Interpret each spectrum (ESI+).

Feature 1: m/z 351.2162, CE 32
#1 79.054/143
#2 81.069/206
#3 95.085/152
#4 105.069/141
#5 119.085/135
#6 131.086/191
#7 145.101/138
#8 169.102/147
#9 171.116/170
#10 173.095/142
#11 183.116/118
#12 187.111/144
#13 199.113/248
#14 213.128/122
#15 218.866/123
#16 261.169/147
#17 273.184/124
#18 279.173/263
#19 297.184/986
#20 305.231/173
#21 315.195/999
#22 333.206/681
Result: Ion C20H31O5+, likely [M+H]+ of C20H30O5; structure open. Confidence 0.75. It comes off at 595 s.
Assigned peaks: 333.206: C20H29O4+ (loss of H2O) | 315.195: C20H27O3+ (loss of 2 H2O) | 297.184: C20H25O2+ (loss of 3 H2O) | 261.169: C13H25O5+ (loss of C7H6) | 173.095: C12H13O+ | 171.116: C13H15+ | 169.102: C13H13+ | 145.101: C11H13+ | 131.086: C10H11+ | 119.085: C9H11+ | 105.069: C8H9+ | 95.085: C7H11+ | 81.069: C6H9+ | 79.054: C6H7+

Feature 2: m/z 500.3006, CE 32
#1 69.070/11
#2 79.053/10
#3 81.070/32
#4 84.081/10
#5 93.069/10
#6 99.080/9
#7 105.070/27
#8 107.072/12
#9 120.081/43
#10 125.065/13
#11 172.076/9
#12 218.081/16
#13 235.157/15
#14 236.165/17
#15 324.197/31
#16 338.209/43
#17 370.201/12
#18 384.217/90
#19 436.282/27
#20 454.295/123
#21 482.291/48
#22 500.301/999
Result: Composition C29H42NO6+; not identified further. Confidence 0.99. It comes off at 591 s.
Assigned peaks: 500.301: C29H42NO6+ (precursor) | 482.291: C29H40NO5+ (loss of H2O) | 454.295: C28H40NO4+ (loss of CH2O2) | 436.282: C25H40O6+• | 384.217: C23H30NO4+ | 370.201: C22H28NO4+ | 338.209: C19H30O5+• | 324.197: C21H26NO2+ | 236.165: C14H22NO2+ | 235.157: C14H21NO2+• | 218.081: C12H12NO3+ | 172.076: C11H10NO+ | 120.081: C8H10N+ | 105.070: C8H9+ | 99.080: C6H11O+ | 93.069: C7H9+ | 84.081: C5H10N+ | 81.070: C6H9+ | 79.053: C6H7+ | 69.070: C5H9+

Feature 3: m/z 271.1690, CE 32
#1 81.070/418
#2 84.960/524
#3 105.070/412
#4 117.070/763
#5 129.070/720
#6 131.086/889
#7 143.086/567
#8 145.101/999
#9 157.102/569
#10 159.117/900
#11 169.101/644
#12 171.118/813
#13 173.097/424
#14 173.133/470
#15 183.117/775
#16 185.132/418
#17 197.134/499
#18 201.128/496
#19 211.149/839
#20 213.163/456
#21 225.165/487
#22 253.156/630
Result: Composition C18H23O2+; not identified further. Confidence 1.00. It comes off at 594 s.
Assigned peaks: 201.128: C14H17O+ (loss of C4H6O) | 185.132: C14H17+ (loss of C4H6O2) | 183.117: C14H15+ (loss of C4H8O2) | 173.133: C13H17+ (loss of C5H6O2) | 173.097: C12H13O+ (loss of C6H10O) | 171.118: C13H15+ | 169.101: C13H13+ | 159.117: C12H15+ | 157.102: C12H13+ | 145.101: C11H13+ | 143.086: C11H11+ | 131.086: C10H11+ | 129.070: C10H9+ | 117.070: C9H9+ | 105.070: C8H9+ | 81.070: C6H9+

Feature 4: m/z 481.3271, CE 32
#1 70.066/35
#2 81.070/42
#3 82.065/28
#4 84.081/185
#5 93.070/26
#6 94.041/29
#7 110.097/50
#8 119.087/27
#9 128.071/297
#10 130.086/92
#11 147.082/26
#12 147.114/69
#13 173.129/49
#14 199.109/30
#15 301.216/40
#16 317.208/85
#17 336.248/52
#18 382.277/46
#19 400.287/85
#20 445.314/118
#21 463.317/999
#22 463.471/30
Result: Composition C26H45N2O6+; not identified further. This ion alone may not settle the call. Confidence 0.97. It comes off at 595 s.
Assigned peaks: 463.317: C26H43N2O5+ (loss of H2O) | 317.208: C15H29N2O5+ | 301.216: C20H29O2+ | 173.129: C8H17N2O2+ | 130.086: C6H12NO2+ | 128.071: C6H10NO2+ | 110.097: C7H12N+ | 84.081: C5H10N+ | 81.070: C6H9+

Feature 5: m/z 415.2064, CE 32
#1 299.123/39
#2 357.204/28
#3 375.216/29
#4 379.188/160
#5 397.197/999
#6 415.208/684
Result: Not annotated. It comes off at 596 s.

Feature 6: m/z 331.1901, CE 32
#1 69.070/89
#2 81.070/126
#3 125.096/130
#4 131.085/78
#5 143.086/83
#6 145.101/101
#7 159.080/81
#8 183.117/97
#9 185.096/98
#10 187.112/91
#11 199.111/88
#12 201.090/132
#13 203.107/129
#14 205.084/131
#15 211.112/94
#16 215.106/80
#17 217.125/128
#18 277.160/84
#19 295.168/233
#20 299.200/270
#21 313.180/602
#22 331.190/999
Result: Composition C20H27O4+; not identified further. Confidence 1.00. It comes off at 591 s.
Assigned peaks: 331.190: C20H27O4+ (precursor) | 313.180: C20H25O3+ (loss of H2O) | 295.168: C20H23O2+ (loss of 2 H2O) | 277.160: C20H21O+ (loss of 3 H2O) | 215.106: C14H15O2+ | 211.112: C15H15O+ | 203.107: C13H15O2+ | 201.090: C13H13O2+ | 187.112: C13H15O+ | 185.096: C13H13O+ | 183.117: C14H15+ | 159.080: C11H11O+ | 145.101: C11H13+ | 143.086: C11H11+ | 131.085: C10H11+ | 125.096: C8H13O+ | 81.070: C6H9+ | 69.070: C5H9+

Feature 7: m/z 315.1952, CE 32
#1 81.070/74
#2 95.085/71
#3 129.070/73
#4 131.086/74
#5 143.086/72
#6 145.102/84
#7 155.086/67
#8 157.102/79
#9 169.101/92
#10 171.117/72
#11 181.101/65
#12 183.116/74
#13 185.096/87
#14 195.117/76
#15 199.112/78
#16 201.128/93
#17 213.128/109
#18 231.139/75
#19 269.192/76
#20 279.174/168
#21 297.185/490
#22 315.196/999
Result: Composition C20H27O3+; not identified further. Confidence 1.00. It comes off at 593 s.
Assigned peaks: 315.196: C20H27O3+ (precursor) | 297.185: C20H25O2+ (loss of H2O) | 279.174: C20H23O+ (loss of 2 H2O) | 231.139: C15H19O2+ (loss of C5H8O) | 213.128: C15H17O+ | 201.128: C14H17O+ | 199.112: C14H15O+ | 195.117: C15H15+ | 185.096: C13H13O+ | 183.116: C14H15+ | 181.101: C14H13+ | 171.117: C13H15+ | 169.101: C13H13+ | 157.102: C12H13+ | 155.086: C12H11+ | 145.102: C11H13+ | 143.086: C11H11+ | 131.086: C10H11+ | 129.070: C10H9+ | 95.085: C7H11+ | 81.070: C6H9+

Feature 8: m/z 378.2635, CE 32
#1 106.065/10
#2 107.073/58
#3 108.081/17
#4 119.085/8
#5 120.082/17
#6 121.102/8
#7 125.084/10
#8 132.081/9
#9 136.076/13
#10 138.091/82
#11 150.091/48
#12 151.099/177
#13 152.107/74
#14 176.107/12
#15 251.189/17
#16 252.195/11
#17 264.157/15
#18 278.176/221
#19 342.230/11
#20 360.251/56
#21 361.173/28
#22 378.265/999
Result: Composition C22H36NO4+; not identified further. Confidence 0.98. It comes off at 595 s.
Assigned peaks: 378.265: C22H36NO4+ (precursor) | 278.176: C16H24NO3+ | 252.195: C15H26NO2+ | 176.107: C11H14NO+ | 152.107: C9H14NO+ | 151.099: C9H13NO+• | 150.091: C9H12NO+ | 138.091: C8H12NO+ | 136.076: C8H10NO+ | 120.082: C8H10N+ | 108.081: C7H10N+ | 107.073: C7H9N+• | 106.065: C7H8N+

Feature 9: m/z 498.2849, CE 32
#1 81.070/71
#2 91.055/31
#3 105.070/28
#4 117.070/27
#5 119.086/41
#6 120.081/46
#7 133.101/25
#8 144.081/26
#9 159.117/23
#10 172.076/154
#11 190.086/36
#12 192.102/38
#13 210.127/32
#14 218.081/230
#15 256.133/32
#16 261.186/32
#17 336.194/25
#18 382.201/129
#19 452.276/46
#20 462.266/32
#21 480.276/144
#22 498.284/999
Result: Composition C29H40NO6+; not identified further. Confidence 0.98. It comes off at 595 s.
Assigned peaks: 498.284: C29H40NO6+ (precursor) | 480.276: C29H38NO5+ (loss of H2O) | 382.201: C23H28NO4+ | 336.194: C19H28O5+• | 261.186: C17H25O2+ | 256.133: C16H18NO2+ | 218.081: C12H12NO3+ | 210.127: C15H16N+ | 192.102: C11H14NO2+ | 190.086: C11H12NO2+ | 172.076: C11H10NO+ | 159.117: C12H15+ | 144.081: C10H10N+ | 133.101: C10H13+ | 120.081: C8H10N+ | 119.086: C9H11+ | 117.070: C9H9+ | 105.070: C8H9+ | 91.055: C7H7+ | 81.070: C6H9+

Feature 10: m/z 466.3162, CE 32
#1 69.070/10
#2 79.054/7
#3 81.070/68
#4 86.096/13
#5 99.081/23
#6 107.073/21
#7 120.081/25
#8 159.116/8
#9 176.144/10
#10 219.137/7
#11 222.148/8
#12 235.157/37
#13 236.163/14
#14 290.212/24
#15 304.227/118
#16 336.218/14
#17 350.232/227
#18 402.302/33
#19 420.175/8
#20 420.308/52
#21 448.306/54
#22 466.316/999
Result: Composition C26H44NO6+; not identified further. Confidence 0.90. It comes off at 592 s.
Assigned peaks: 466.316: C26H44NO6+ (precursor) | 448.306: C26H42NO5+ (loss of H2O) | 402.302: C25H40NO3+ (loss of CH2O2 + H2O) | 350.232: C20H32NO4+ | 336.218: C19H30NO4+ | 304.227: C19H30NO2+ | 290.212: C18H28NO2+ | 235.157: C14H21NO2+• | 176.144: C12H18N+ | 120.081: C8H10N+ | 99.081: C6H11O+ | 86.096: C5H12N+ | 81.070: C6H9+ | 69.070: C5H9+

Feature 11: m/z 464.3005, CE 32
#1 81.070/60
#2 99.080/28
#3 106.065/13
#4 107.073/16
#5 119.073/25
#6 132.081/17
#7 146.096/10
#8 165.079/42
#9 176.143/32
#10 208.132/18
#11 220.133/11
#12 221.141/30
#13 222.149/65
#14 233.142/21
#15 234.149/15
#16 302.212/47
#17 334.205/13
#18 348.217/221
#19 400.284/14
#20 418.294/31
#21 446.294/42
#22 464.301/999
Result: Composition C26H42NO6+; not identified further. Confidence 0.97. It comes off at 592 s.
Assigned peaks: 464.301: C26H42NO6+ (precursor) | 418.294: C25H40NO4+ (loss of CH2O2) | 400.284: C25H38NO3+ (loss of CH2O2 + H2O) | 348.217: C20H30NO4+ | 302.212: C19H28NO2+ | 234.149: C14H20NO2+ | 222.149: C13H20NO2+ | 221.141: C13H19NO2+• | 220.133: C13H18NO2+ | 176.143: C12H18N+ | 165.079: C9H11NO2+• | 146.096: C10H12N+ | 132.081: C9H10N+ | 119.073: C8H9N+• | 106.065: C7H8N+ | 99.080: C6H11O+ | 81.070: C6H9+

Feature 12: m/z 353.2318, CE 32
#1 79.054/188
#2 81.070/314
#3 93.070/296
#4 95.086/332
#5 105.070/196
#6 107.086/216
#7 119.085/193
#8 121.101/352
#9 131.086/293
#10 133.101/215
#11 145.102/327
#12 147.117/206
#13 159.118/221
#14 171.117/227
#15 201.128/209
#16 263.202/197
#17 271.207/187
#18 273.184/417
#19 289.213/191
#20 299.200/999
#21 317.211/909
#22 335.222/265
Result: Composition C20H33O5+; not identified further. Confidence 1.00. It comes off at 595 s.
Assigned peaks: 335.222: C20H31O4+ (loss of H2O) | 317.211: C20H29O3+ (loss of 2 H2O) | 299.200: C20H27O2+ (loss of 3 H2O) | 271.207: C19H27O+ (loss of CH6O4) | 171.117: C13H15+ | 159.118: C12H15+ | 147.117: C11H15+ | 145.102: C11H13+ | 133.101: C10H13+ | 131.086: C10H11+ | 121.101: C9H13+ | 119.085: C9H11+ | 107.086: C8H11+ | 105.070: C8H9+ | 95.086: C7H11+ | 93.070: C7H9+ | 81.070: C6H9+ | 79.054: C6H7+

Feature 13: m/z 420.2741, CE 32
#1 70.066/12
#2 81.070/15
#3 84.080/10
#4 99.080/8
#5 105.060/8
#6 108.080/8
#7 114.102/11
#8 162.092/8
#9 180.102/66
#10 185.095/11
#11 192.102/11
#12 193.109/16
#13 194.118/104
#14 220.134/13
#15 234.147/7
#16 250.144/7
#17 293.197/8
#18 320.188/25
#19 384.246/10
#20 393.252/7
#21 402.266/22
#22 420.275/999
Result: Composition C24H38NO5+; not identified further. Confidence 0.96. It comes off at 594 s.
Possible structures for C24H37NO5 [M+H]+ (probability): 7% COC(=O)C1CC23CN(C)CC(CCC4=C2C1CC4)C31COC(O)(C(C)C)C(O)C1 | 4% COC(=O)C1CC23CN(C)CC(CC(O)C4=C2C1CC4)C31CCC(O)(C(C)C)OC1 | 89% other
Assigned peaks: 420.275: C24H38NO5+ (precursor) | 402.266: C24H36NO4+ (loss of H2O) | 250.144: C14H20NO3+ | 220.134: C13H18NO2+ | 194.118: C11H16NO2+ | 193.109: C11H15NO2+• | 192.102: C11H14NO2+ | 185.095: C13H13O+ | 180.102: C10H14NO2+ | 162.092: C10H12NO+ | 108.080: C7H10N+ | 99.080: C6H11O+ | 84.080: C5H10N+ | 81.070: C6H9+ | 70.066: C4H8N+

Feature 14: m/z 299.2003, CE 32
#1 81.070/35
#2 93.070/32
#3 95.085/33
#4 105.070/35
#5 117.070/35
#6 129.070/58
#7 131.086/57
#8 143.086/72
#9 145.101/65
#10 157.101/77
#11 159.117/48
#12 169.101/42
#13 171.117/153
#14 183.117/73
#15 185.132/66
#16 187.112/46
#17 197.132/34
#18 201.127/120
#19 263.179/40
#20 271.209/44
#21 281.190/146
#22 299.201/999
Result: Composition C20H27O2+; not identified further. Confidence 1.00. It comes off at 592 s.
Assigned peaks: 299.201: C20H27O2+ (precursor) | 281.190: C20H25O+ (loss of H2O) | 263.179: C20H23+ (loss of 2 H2O) | 201.127: C14H17O+ (loss of C6H10O) | 197.132: C15H17+ | 187.112: C13H15O+ | 185.132: C14H17+ | 183.117: C14H15+ | 171.117: C13H15+ | 169.101: C13H13+ | 159.117: C12H15+ | 157.101: C12H13+ | 145.101: C11H13+ | 143.086: C11H11+ | 131.086: C10H11+ | 129.070: C10H9+ | 117.070: C9H9+ | 105.070: C8H9+ | 95.085: C7H11+ | 93.070: C7H9+ | 81.070: C6H9+

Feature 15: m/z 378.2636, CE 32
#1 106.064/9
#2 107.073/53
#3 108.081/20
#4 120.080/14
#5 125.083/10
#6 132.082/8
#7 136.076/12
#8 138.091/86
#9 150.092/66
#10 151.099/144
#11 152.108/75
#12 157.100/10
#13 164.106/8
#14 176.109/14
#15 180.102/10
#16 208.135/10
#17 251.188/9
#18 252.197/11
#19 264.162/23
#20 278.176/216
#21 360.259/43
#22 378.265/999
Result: Composition C22H36NO4+; not identified further. Confidence 0.98. It comes off at 591 s.
Assigned peaks: 378.265: C22H36NO4+ (precursor) | 278.176: C16H24NO3+ | 180.102: C10H14NO2+ | 152.108: C9H14NO+ | 151.099: C9H13NO+• | 150.092: C9H12NO+ | 138.091: C8H12NO+ | 136.076: C8H10NO+ | 120.080: C8H10N+ | 108.081: C7H10N+ | 107.073: C7H9N+•

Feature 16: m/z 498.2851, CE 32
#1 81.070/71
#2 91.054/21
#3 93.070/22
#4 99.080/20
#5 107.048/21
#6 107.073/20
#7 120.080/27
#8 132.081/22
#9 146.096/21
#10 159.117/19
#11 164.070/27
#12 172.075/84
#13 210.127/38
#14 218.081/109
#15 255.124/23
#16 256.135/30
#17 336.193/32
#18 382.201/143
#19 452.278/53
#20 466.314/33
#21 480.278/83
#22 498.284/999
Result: Composition C29H40NO6+; not identified further. Confidence 0.98. It comes off at 591 s.
Assigned peaks: 498.284: C29H40NO6+ (precursor) | 382.201: C23H28NO4+ | 336.193: C19H28O5+• | 218.081: C12H12NO3+ | 210.127: C15H16N+ | 172.075: C11H10NO+ | 164.070: C9H10NO2+ | 159.117: C12H15+ | 146.096: C10H12N+ | 132.081: C9H10N+ | 120.080: C8H10N+ | 107.073: C7H9N+• | 107.048: C7H7O+ | 99.080: C6H11O+ | 93.070: C7H9+ | 91.054: C7H7+ | 81.070: C6H9+

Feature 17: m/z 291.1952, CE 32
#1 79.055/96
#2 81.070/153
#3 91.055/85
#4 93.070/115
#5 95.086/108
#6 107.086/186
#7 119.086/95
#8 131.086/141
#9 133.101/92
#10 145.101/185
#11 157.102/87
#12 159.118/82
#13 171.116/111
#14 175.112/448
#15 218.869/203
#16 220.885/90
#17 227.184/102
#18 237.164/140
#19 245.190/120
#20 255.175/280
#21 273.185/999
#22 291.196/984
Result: Composition C18H27O3+; not identified further. Confidence 1.00. It comes off at 593 s.
Assigned peaks: 291.196: C18H27O3+ (precursor) | 273.185: C18H25O2+ (loss of H2O) | 255.175: C18H23O+ (loss of 2 H2O) | 245.190: C17H25O+ (loss of CH2O2) | 237.164: C18H21+ (loss of 3 H2O) | 175.112: C12H15O+ | 171.116: C13H15+ | 159.118: C12H15+ | 157.102: C12H13+ | 145.101: C11H13+ | 133.101: C10H13+ | 131.086: C10H11+ | 119.086: C9H11+ | 107.086: C8H11+ | 95.086: C7H11+ | 93.070: C7H9+ | 91.055: C7H7+ | 81.070: C6H9+ | 79.055: C6H7+

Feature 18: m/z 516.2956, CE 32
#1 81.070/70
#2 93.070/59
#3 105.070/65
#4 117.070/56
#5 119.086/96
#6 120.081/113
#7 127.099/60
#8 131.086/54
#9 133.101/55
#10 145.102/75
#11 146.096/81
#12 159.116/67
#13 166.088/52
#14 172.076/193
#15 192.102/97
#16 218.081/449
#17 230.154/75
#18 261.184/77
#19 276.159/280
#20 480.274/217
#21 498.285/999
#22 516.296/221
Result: Composition C29H42NO7+; not identified further. Confidence 0.90. It comes off at 593 s.
Assigned peaks: 516.296: C29H42NO7+ (precursor) | 498.285: C29H40NO6+ (loss of H2O) | 480.274: C29H38NO5+ (loss of 2 H2O) | 276.159: C16H22NO3+ | 261.184: C17H25O2+ | 230.154: C15H20NO+ | 218.081: C12H12NO3+ | 192.102: C11H14NO2+ | 172.076: C11H10NO+ | 159.116: C12H15+ | 146.096: C10H12N+ | 145.102: C11H13+ | 133.101: C10H13+ | 131.086: C10H11+ | 120.081: C8H10N+ | 119.086: C9H11+ | 117.070: C9H9+ | 105.070: C8H9+ | 93.070: C7H9+ | 81.070: C6H9+

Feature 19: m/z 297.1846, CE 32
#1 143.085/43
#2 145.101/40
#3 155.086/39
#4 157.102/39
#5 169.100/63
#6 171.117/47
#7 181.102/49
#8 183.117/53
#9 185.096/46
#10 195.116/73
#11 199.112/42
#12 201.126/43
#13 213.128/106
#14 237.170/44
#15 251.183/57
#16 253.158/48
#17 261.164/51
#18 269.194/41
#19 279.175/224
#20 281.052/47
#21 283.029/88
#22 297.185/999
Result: Composition C20H25O2+; not identified further. Confidence 1.00. It comes off at 593 s.
Assigned peaks: 297.185: C20H25O2+ (precursor) | 279.175: C20H23O+ (loss of H2O) | 261.164: C20H21+ (loss of 2 H2O) | 253.158: C18H21O+ (loss of C2H4O) | 213.128: C15H17O+ (loss of C5H8O) | 199.112: C14H15O+ (loss of C6H10O) | 195.116: C15H15+ | 185.096: C13H13O+ | 183.117: C14H15+ | 181.102: C14H13+ | 171.117: C13H15+ | 169.100: C13H13+ | 157.102: C12H13+ | 155.086: C12H11+ | 145.101: C11H13+ | 143.085: C11H11+

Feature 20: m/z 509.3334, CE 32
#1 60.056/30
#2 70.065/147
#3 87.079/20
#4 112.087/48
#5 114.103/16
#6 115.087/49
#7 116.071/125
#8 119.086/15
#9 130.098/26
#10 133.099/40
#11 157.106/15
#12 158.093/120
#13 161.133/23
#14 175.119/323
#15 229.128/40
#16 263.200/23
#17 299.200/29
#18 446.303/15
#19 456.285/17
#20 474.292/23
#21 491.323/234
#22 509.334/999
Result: Ion C26H45N4O6+, likely [M+H]+ of C26H44N4O6; structure open. Confidence 0.95. It comes off at 594 s.
Possible structures for C26H44N4O6 [M+H]+ (probability): 7% CCCCCC(O)C=CC1C(O)CC(=O)C1CC=CCCCC(=O)NC(CCCNC(=N)N)C(=O)O (in silico) | 3% CCCCCC(O)C=CC1OC2CC(O2)C1CC=CCCCC(=O)NC(CCCNC(=N)N)C(=O)O (in silico) | 90% other
Assigned peaks: 509.334: C26H45N4O6+ (precursor) | 491.323: C26H43N4O5+ (loss of H2O) | 456.285: C26H38N3O4+ (loss of 2 H2O + NH3) | 446.303: C25H40N3O4+ (loss of CH5NO2) | 299.200: C20H27O2+ | 175.119: C6H15N4O2+ | 161.133: C12H17+ | 158.093: C6H12N3O2+ | 130.098: C5H12N3O+ | 119.086: C9H11+ | 116.071: C5H10NO2+ | 115.087: C5H11N2O+ | 114.103: C5H12N3+ | 112.087: C5H10N3+ | 70.065: C4H8N+

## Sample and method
Organism: Homo sapiens
MS platform: Thermo Q Exactive HF-X Orbitrap
Run details: material: seminal plasma; clinical group: normal semen quality; birth outcome: Live birth; chromatography: Reversed phase; Acquity UPLC HSS T3 C18 (100 x 2.1mm, 1.8um); seminal quality: NSQ
Dataset: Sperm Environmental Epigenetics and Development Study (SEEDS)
